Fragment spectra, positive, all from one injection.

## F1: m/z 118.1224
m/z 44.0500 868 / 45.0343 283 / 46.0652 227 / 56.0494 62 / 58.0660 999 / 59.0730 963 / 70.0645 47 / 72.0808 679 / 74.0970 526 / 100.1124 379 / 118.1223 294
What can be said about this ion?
Formula C6H15NO, ion [M+H]+. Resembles N,N-Diethylethanolamine (CCN(CC)CCO) but not peak for peak; possibly an isomer. (Organic nitrogen compounds > Organonitrogen compounds). Elutes at 104.0 min.
Peak assignments: 44.0500 C2H6N+ (C4H10O lost); 45.0343 C2H5O+ (C4H11N lost); 46.0652 C2H8N+ (C4H8O lost); 56.0494 C3H6N+ (C3H10O lost); 58.0660 C3H8N+ (C3H8O lost); 70.0645 C4H8N+ (C2H8O lost); 72.0808 C4H10N+ (C2H6O lost); 74.0970 C4H12N+ (C2H4O lost); 100.1124 C6H14N+ (H2O lost); 118.1223 C6H16NO+ precursor

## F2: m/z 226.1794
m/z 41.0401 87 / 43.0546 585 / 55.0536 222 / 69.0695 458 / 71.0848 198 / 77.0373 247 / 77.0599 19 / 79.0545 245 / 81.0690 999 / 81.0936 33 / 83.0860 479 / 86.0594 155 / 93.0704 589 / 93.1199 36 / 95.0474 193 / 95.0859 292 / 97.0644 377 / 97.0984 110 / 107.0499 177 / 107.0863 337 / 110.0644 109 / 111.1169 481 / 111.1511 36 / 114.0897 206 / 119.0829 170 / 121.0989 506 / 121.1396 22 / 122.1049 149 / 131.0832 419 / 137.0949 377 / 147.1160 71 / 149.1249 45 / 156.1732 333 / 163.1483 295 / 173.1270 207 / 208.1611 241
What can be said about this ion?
The ion is C13H24NO2+. (p = 0.99). Elutes at 104.1 min.
Peak assignments: 43.0546 C3H7+; 55.0536 C4H7+; 69.0695 C5H9+; 71.0848 C5H11+; 79.0545 C6H7+; 81.0690 C6H9+; 83.0860 C6H11+; 86.0594 C4H8NO+; 93.0704 C7H9+; 95.0859 C7H11+; 97.0644 C6H9O+; 107.0499 C7H7O+; 107.0863 C8H11+; 111.1169 C8H15+; 137.0949 C9H13O+ (C4H11NO lost); 147.1160 C11H15+ (C2H9NO2 lost); 163.1483 C12H19+ (CH5NO2 lost)

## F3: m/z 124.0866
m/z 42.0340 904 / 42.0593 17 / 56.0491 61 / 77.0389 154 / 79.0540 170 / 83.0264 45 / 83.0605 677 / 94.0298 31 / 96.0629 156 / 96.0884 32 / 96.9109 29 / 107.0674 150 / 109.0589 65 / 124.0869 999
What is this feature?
The ion is C6H10N3+. (p = 1.00). Elutes at 104.2 min.
Peak assignments: 42.0340 C2H4N+ (C4H6N2 lost); 56.0491 C3H6N+ (C3H4N2 lost); 83.0605 C4H7N2+ (C2H3N lost); 124.0869 C6H10N3+ precursor

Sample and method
Organism or sample type: Homo sapiens
Mass spectrometer: 6545 Q-TOF LC/MS
Study: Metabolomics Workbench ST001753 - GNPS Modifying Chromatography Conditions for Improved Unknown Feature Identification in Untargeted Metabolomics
Keywords: GNPS
MassIVE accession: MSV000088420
